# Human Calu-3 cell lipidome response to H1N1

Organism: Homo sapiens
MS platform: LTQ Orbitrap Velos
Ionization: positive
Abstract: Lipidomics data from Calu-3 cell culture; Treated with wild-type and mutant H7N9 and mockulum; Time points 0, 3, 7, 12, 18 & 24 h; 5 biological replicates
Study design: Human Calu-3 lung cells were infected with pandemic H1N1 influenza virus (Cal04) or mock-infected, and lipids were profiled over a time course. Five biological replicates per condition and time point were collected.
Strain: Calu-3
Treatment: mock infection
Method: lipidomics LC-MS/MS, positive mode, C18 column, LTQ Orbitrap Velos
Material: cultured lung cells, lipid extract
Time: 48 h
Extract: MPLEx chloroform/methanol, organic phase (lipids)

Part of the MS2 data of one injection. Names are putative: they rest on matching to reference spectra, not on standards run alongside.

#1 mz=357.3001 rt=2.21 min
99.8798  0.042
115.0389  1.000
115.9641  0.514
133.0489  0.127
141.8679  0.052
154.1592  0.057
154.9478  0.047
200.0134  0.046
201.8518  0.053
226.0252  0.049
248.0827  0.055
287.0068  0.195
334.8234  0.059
Ion C21H41O4+, likely [M+H]+ of C21H40O4; structure open. Class: Fatty Acyls. (p = 0.95).
Fragment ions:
- 115.0389 C5H7O3+
- 133.0489 C5H9O4+

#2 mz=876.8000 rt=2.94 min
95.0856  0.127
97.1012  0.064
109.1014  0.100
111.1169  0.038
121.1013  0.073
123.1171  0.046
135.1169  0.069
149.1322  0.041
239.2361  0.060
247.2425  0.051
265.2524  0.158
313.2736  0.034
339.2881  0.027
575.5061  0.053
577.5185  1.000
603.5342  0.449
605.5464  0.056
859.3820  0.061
triacylglycerol; TG 52:2; C55H102O6; [M+NH4]+.
Fragment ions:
- 95.0856 C7H11+
- 97.1012 C7H13+
- 109.1014 C8H13+
- 121.1013 C9H13+
- 123.1171 C9H15+
- 135.1169 C10H15+
- 149.1322 C11H17+
- 239.2361 C16H31O+
- 247.2425 C18H31+
- 265.2524 C18H33O+
- 577.5185 C37H69O4+
- 603.5342 C39H71O4+

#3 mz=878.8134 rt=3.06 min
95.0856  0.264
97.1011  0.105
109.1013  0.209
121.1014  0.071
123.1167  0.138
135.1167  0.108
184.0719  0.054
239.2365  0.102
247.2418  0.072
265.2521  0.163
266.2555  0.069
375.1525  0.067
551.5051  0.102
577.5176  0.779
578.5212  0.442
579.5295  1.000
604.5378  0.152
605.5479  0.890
Lipid: TG 52:1 (C55H104O6, [M+NH4]+). Sum composition; the individual chains are not resolved.
Fragment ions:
- 95.0856 C7H11+
- 97.1011 C7H13+
- 109.1013 C8H13+
- 121.1014 C9H13+
- 123.1167 C9H15+
- 135.1167 C10H15+
- 239.2365 C16H31O+
- 247.2418 C18H31+
- 265.2521 C18H33O+
- 551.5051 C35H67O4+
- 577.5176 C37H69O4+
- 605.5479 C39H73O4+

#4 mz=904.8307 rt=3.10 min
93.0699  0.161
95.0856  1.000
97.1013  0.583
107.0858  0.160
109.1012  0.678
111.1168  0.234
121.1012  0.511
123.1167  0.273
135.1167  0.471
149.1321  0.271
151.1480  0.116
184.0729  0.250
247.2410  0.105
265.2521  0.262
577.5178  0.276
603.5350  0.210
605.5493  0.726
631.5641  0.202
triacylglycerol; TG 54:2; C57H106O6; [M+NH4]+. Only the total of carbons and double bonds is known.
Fragment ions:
- 93.0699 C7H9+
- 95.0856 C7H11+
- 97.1013 C7H13+
- 107.0858 C8H11+
- 109.1012 C8H13+
- 111.1168 C8H15+
- 121.1012 C9H13+
- 123.1167 C9H15+
- 135.1167 C10H15+
- 149.1321 C11H17+
- 151.1480 C11H19+
- 247.2410 C18H31+
- 265.2521 C18H33O+
- 577.5178 C37H69O4+
- 603.5350 C39H71O4+
- 605.5493 C39H73O4+
- 631.5641 C41H75O4+

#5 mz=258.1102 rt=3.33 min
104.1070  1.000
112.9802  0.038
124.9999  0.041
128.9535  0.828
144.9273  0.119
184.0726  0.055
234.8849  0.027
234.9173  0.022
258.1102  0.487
Composition C8H21NO6P+; not identified further. Class: Glycerophospholipids. (p = 0.92).
Fragment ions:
- 104.1070 C5H14NO+ loss of C3H7O5P
- 124.9999 C2H6O4P+ loss of C6H15NO2
- 184.0726 C5H15NO4P+ loss of C3H6O2
- 258.1102 C8H21NO6P+ (precursor)

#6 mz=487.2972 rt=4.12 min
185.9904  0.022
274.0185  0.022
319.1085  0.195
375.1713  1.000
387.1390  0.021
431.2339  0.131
Ion C29H44O4P+, likely [M+H]+ of C29H43O4P; structure open. Class: Organic phosphoric acids and derivatives. (p = 0.92).
Fragment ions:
- 319.1085 C17H20O4P+ loss of C12H24
- 375.1713 C21H28O4P+ loss of C8H16
- 431.2339 C25H36O4P+ loss of C4H8
Ranked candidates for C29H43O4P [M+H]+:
- CC(C)(C)c1cc2c(c(C(C)(C)C)c1)OP(=O)(O)Oc1c(cc(C(C)(C)C)cc1C(C)(C)C)C2: 0.32
- CC(C)(C)c1ccc2c(C(C)(C)C)c1Cc1c(C(C)(C)C)ccc(c1C(C)(C)C)OP(=O)(O)O2: 0.04
- COP1(=O)Oc2c(cc(C(C)(C)C)cc2C(C)(C)C)-c2cc(C(C)(C)C)cc(C(C)(C)C)c2O1: 0.04
- CC(C)(C)c1cc2c(c(C(C)(C)C)c1)Cc1c(cc(C(C)(C)C)cc1C(C)(C)C)OP(=O)(O)O2: 0.04
- none of these: 0.56

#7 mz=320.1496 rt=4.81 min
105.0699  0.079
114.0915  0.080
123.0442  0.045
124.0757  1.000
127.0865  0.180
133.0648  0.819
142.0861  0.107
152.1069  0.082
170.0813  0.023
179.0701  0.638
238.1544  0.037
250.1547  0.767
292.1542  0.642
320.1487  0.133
Composition C17H22NO5+; not identified further. (p = 0.98).
Fragment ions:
- 105.0699 C8H9+
- 114.0915 C6H12NO+
- 123.0442 C7H7O2+ loss of C10H15NO3
- 124.0757 C7H10NO+ loss of C10H12O4
- 133.0648 C9H9O+ loss of C8H13NO4
- 142.0861 C7H12NO2+ loss of C10H10O3
- 152.1069 C9H14NO+ loss of C8H8O4
- 179.0701 C10H11O3+ loss of C7H11NO2
- 292.1542 C16H22NO4+ loss of CO
- 320.1487 C17H22NO5+ (precursor)

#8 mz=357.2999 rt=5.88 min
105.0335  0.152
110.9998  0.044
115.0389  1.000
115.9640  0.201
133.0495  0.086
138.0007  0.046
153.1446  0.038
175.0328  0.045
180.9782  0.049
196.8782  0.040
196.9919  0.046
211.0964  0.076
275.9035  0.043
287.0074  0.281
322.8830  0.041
Ion C21H41O4+, likely [M+H]+ of C21H40O4; structure open. Class: Fatty Acyls. (p = 0.94).
Fragment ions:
- 105.0335 C7H5O+
- 115.0389 C5H7O3+
- 133.0495 C5H9O4+

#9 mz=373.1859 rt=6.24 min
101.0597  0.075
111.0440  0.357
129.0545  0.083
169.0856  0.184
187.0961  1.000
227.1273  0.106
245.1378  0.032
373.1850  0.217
Composition C18H29O8+; not identified further. (p = 0.96).
Fragment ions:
- 101.0597 C5H9O2+
- 111.0440 C6H7O2+
- 129.0545 C6H9O3+
- 169.0856 C9H13O3+
- 187.0961 C9H15O4+ loss of C9H14O4
- 227.1273 C12H19O4+ loss of C6H10O4
- 373.1850 C18H29O8+ (precursor)

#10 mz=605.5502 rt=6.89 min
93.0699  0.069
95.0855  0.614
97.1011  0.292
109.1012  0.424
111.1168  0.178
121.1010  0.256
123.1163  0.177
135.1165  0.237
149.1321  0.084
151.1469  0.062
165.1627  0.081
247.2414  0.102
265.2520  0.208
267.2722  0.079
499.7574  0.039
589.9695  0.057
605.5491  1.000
Composition C39H73O4+; not identified further. Class: Glycerolipids. (p = 0.96).
Fragment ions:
- 93.0699 C7H9+
- 95.0855 C7H11+
- 97.1011 C7H13+
- 109.1012 C8H13+
- 111.1168 C8H15+
- 121.1010 C9H13+
- 123.1163 C9H15+
- 135.1165 C10H15+
- 149.1321 C11H17+
- 247.2414 C18H31+
- 265.2520 C18H33O+
- 605.5491 C39H73O4+ (precursor)

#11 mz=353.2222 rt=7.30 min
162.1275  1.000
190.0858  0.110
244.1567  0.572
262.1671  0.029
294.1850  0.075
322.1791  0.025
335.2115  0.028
Composition C22H29N2O2+; not identified further. Class: Oxazinanes. (p = 1.00).
Fragment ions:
- 162.1275 C11H16N+ loss of C11H13NO2
- 190.0858 C11H12NO2+ loss of C11H17N
- 244.1567 C15H20N2O+•
- 294.1850 C20H24NO+ loss of C2H5NO

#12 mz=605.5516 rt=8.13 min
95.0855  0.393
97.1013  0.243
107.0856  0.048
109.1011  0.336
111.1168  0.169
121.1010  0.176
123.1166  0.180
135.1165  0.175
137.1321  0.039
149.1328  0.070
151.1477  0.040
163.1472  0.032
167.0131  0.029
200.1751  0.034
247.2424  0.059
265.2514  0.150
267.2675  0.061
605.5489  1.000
Ion C39H73O4+, likely [M+H-H2O]+ of C39H74O5; structure open. (p = 0.92).
Fragment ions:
- 95.0855 C7H11+
- 97.1013 C7H13+
- 107.0856 C8H11+
- 109.1011 C8H13+
- 111.1168 C8H15+
- 121.1010 C9H13+
- 123.1166 C9H15+
- 135.1165 C10H15+
- 137.1321 C10H17+
- 149.1328 C11H17+
- 151.1477 C11H19+
- 163.1472 C12H19+
- 247.2424 C18H31+
- 265.2514 C18H33O+
- 267.2675 C18H35O+
- 605.5489 C39H73O4+ (precursor)

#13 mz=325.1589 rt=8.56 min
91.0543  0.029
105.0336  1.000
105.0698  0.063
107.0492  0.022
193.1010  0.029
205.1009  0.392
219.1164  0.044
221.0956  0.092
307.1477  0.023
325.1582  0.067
Composition C24H21O+; not identified further. (p = 0.95).
Fragment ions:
- 105.0336 C7H5O+
- 105.0698 C8H9+
- 205.1009 C16H13+ loss of C8H8O
- 219.1164 C17H15+ loss of C7H6O
- 221.0956 C16H13O+ loss of C8H8
- 325.1582 C24H21O+ (precursor)

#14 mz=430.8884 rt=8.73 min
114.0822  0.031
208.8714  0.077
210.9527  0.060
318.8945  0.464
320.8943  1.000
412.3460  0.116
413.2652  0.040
Unknown.

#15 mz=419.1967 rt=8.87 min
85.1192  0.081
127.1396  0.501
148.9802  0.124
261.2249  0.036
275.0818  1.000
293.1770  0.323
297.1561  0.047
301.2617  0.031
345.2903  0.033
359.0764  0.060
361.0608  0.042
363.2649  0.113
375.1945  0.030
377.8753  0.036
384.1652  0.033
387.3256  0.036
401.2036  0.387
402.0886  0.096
Unassigned.

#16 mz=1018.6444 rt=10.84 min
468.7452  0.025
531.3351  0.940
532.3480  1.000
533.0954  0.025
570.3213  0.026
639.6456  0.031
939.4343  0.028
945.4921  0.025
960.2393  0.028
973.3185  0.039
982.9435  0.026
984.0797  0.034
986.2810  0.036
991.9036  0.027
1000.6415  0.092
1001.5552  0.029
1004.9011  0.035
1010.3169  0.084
Unassigned.

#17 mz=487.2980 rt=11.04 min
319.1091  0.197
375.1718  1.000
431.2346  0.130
Ion C29H44O4P+, likely [M+H]+ of C29H43O4P; structure open. Class: Organic phosphoric acids and derivatives. (p = 0.94).
Fragment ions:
- 319.1091 C17H20O4P+ loss of C12H24
- 375.1718 C21H28O4P+ loss of C8H16
- 431.2346 C25H36O4P+ loss of C4H8
Ranked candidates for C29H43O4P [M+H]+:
- CC(C)(C)c1cc2c(c(C(C)(C)C)c1)OP(=O)(O)Oc1c(cc(C(C)(C)C)cc1C(C)(C)C)C2: 0.48
- CC(C)(C)c1ccc2c(C(C)(C)C)c1Cc1c(C(C)(C)C)ccc(c1C(C)(C)C)OP(=O)(O)O2: 0.04
- COP1(=O)Oc2c(cc(C(C)(C)C)cc2C(C)(C)C)-c2cc(C(C)(C)C)cc(C(C)(C)C)c2O1: 0.04
- CC(C)(C)c1cc2c(c(C(C)(C)C)c1)Cc1c(cc(C(C)(C)C)cc1C(C)(C)C)OP(=O)(O)O2: 0.04
- none of these: 0.40

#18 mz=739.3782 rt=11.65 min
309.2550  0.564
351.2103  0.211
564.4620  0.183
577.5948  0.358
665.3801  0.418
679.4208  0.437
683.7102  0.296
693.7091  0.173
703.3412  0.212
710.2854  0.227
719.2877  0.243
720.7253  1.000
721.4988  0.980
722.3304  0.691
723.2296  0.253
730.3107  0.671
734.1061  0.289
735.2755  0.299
Unassigned.

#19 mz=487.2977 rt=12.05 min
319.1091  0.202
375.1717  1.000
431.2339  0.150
Ion C29H44O4P+, likely [M+H]+ of C29H43O4P; structure open. Class: Organic phosphoric acids and derivatives. (p = 0.94).
Fragment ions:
- 319.1091 C17H20O4P+ loss of C12H24
- 375.1717 C21H28O4P+ loss of C8H16
- 431.2339 C25H36O4P+ loss of C4H8
Ranked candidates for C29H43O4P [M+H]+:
- CC(C)(C)c1cc2c(c(C(C)(C)C)c1)OP(=O)(O)Oc1c(cc(C(C)(C)C)cc1C(C)(C)C)C2: 0.48
- CC(C)(C)c1ccc2c(C(C)(C)C)c1Cc1c(C(C)(C)C)ccc(c1C(C)(C)C)OP(=O)(O)O2: 0.04
- COP1(=O)Oc2c(cc(C(C)(C)C)cc2C(C)(C)C)-c2cc(C(C)(C)C)cc(C(C)(C)C)c2O1: 0.04
- CC(C)(C)c1cc2c(c(C(C)(C)C)c1)Cc1c(cc(C(C)(C)C)cc1C(C)(C)C)OP(=O)(O)O2: 0.04
- none of these: 0.40

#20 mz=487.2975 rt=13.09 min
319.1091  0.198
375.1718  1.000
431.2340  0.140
Ion C29H44O4P+, likely [M+H]+ of C29H43O4P; structure open. Class: Organic phosphoric acids and derivatives. (p = 0.94).
Fragment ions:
- 319.1091 C17H20O4P+ loss of C12H24
- 375.1718 C21H28O4P+ loss of C8H16
- 431.2340 C25H36O4P+ loss of C4H8
Ranked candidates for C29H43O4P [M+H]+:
- CC(C)(C)c1cc2c(c(C(C)(C)C)c1)OP(=O)(O)Oc1c(cc(C(C)(C)C)cc1C(C)(C)C)C2: 0.48
- CC(C)(C)c1ccc2c(C(C)(C)C)c1Cc1c(C(C)(C)C)ccc(c1C(C)(C)C)OP(=O)(O)O2: 0.04
- COP1(=O)Oc2c(cc(C(C)(C)C)cc2C(C)(C)C)-c2cc(C(C)(C)C)cc(C(C)(C)C)c2O1: 0.04
- CC(C)(C)c1cc2c(c(C(C)(C)C)c1)Cc1c(cc(C(C)(C)C)cc1C(C)(C)C)OP(=O)(O)O2: 0.04
- none of these: 0.40

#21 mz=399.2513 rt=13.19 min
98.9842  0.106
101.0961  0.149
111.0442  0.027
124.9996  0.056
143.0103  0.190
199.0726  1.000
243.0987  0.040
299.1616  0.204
C18H39O7P, [M+H]+: Tri(butoxyethyl)phosphate or an isomer (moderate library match). CCCCOCCOP(=O)(OCCOCCCC)OCCOCCCC. Belongs to Organic acids and derivatives / Organic phosphoric acids and derivatives.
Fragment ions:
- 98.9842 H4O4P+
- 101.0961 C6H13O+
- 124.9996 C2H6O4P+
- 143.0103 C2H8O5P+
- 199.0726 C6H16O5P+
- 243.0987 C8H20O6P+ loss of C10H20O
- 299.1616 C12H28O6P+ loss of C6H12O

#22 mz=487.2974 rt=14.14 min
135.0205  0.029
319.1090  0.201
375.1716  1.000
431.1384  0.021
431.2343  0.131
Ion C29H44O4P+, likely [M+H]+ of C29H43O4P; structure open. Class: Organic phosphoric acids and derivatives. (p = 0.93).
Fragment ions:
- 319.1090 C17H20O4P+ loss of C12H24
- 375.1716 C21H28O4P+ loss of C8H16
- 431.2343 C25H36O4P+ loss of C4H8
Ranked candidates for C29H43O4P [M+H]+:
- CC(C)(C)c1cc2c(c(C(C)(C)C)c1)OP(=O)(O)Oc1c(cc(C(C)(C)C)cc1C(C)(C)C)C2: 0.48
- CC(C)(C)c1ccc2c(C(C)(C)C)c1Cc1c(C(C)(C)C)ccc(c1C(C)(C)C)OP(=O)(O)O2: 0.04
- COP1(=O)Oc2c(cc(C(C)(C)C)cc2C(C)(C)C)-c2cc(C(C)(C)C)cc(C(C)(C)C)c2O1: 0.04
- CC(C)(C)c1cc2c(c(C(C)(C)C)c1)Cc1c(cc(C(C)(C)C)cc1C(C)(C)C)OP(=O)(O)O2: 0.04
- none of these: 0.40

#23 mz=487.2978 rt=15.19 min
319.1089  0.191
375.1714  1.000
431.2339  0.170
Ion C29H44O4P+, likely [M+H]+ of C29H43O4P; structure open. Class: Organic phosphoric acids and derivatives. (p = 0.92).
Fragment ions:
- 319.1089 C17H20O4P+ loss of C12H24
- 375.1714 C21H28O4P+ loss of C8H16
- 431.2339 C25H36O4P+ loss of C4H8
Ranked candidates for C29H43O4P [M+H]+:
- CC(C)(C)c1cc2c(c(C(C)(C)C)c1)OP(=O)(O)Oc1c(cc(C(C)(C)C)cc1C(C)(C)C)C2: 0.47
- CC(C)(C)c1ccc2c(C(C)(C)C)c1Cc1c(C(C)(C)C)ccc(c1C(C)(C)C)OP(=O)(O)O2: 0.04
- COP1(=O)Oc2c(cc(C(C)(C)C)cc2C(C)(C)C)-c2cc(C(C)(C)C)cc(C(C)(C)C)c2O1: 0.04
- CC(C)(C)c1cc2c(c(C(C)(C)C)c1)Cc1c(cc(C(C)(C)C)cc1C(C)(C)C)OP(=O)(O)O2: 0.04
- none of these: 0.41

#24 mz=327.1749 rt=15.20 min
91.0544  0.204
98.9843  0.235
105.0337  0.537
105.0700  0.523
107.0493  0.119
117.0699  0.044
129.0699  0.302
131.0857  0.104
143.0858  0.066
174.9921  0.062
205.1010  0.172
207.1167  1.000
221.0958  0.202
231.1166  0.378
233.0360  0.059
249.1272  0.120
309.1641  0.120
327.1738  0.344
Composition C24H23O+; not identified further. (p = 0.93).
Fragment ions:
- 91.0544 C7H7+
- 105.0337 C7H5O+
- 105.0700 C8H9+
- 107.0493 C7H7O+
- 117.0699 C9H9+
- 129.0699 C10H9+ loss of C14H14O
- 131.0857 C10H11+ loss of C14H12O
- 143.0858 C11H11+ loss of C13H12O
- 205.1010 C16H13+ loss of C8H10O
- 207.1167 C16H15+ loss of C8H8O
- 221.0958 C16H13O+ loss of C8H10
- 231.1166 C18H15+ loss of C6H8O
- 249.1272 C18H17O+ loss of C6H6
- 309.1641 C24H21+ loss of H2O
- 327.1738 C24H23O+ (precursor)

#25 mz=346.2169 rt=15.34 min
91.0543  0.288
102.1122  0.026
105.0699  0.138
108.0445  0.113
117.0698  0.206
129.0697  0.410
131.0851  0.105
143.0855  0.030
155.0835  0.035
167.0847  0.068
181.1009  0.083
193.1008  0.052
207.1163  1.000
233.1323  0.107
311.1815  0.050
Ion formula probably C24H28NO+. (p = 0.82).
Fragment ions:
- 91.0543 C7H7+
- 105.0699 C8H9+
- 117.0698 C9H9+
- 129.0697 C10H9+
- 131.0851 C10H11+
- 167.0847 C13H11+ loss of C11H17NO
- 181.1009 C14H13+ loss of C10H15NO
- 193.1008 C15H13+ loss of C9H15NO
- 207.1163 C16H15+ loss of C8H13NO
- 233.1323 C18H17+ loss of C6H11NO

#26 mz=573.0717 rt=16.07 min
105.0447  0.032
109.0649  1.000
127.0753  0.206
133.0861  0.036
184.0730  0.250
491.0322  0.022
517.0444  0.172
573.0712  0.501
Formula C22H20O18 ([M+H]+), rings plus double bonds: 13. No structure assigned.
Fragment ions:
- 109.0649 C7H9O+
- 127.0753 C7H11O2+
- 184.0730 C9H12O4+•
- 517.0444 C19H17O17+ loss of C3H4O
- 573.0712 C22H21O18+ (precursor)

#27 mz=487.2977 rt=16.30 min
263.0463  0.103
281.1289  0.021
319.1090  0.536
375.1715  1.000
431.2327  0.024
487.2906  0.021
Ion C29H44O4P+, likely [M+H]+ of C29H43O4P; structure open. Class: Organic phosphoric acids and derivatives. (p = 0.94).
Fragment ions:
- 263.0463 C13H12O4P+
- 319.1090 C17H20O4P+ loss of C12H24
- 375.1715 C21H28O4P+ loss of C8H16
Ranked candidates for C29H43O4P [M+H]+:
- CC(C)(C)c1cc2c(c(C(C)(C)C)c1)OP(=O)(O)Oc1c(cc(C(C)(C)C)cc1C(C)(C)C)C2: 0.48
- CC(C)(C)c1ccc2c(C(C)(C)C)c1Cc1c(C(C)(C)C)ccc(c1C(C)(C)C)OP(=O)(O)O2: 0.04
- COP1(=O)Oc2c(cc(C(C)(C)C)cc2C(C)(C)C)-c2cc(C(C)(C)C)cc(C(C)(C)C)c2O1: 0.04
- CC(C)(C)c1cc2c(c(C(C)(C)C)c1)Cc1c(cc(C(C)(C)C)cc1C(C)(C)C)OP(=O)(O)O2: 0.04
- none of these: 0.40

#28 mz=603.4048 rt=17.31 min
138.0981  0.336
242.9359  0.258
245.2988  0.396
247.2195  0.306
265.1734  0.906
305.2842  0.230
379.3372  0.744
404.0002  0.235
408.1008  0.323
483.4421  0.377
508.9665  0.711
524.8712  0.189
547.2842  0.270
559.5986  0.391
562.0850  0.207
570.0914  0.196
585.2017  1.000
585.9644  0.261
Not annotated.

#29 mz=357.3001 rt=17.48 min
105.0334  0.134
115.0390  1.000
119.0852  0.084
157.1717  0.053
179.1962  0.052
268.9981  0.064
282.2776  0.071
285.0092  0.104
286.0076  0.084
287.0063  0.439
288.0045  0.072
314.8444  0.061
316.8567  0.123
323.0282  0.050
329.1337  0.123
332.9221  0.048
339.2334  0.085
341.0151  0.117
Ion C21H41O4+, likely [M+H]+ of C21H40O4; structure open. Class: Fatty Acyls. (p = 0.90).
Fragment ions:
- 105.0334 C7H5O+
- 115.0390 C5H7O3+
- 119.0852 C9H11+
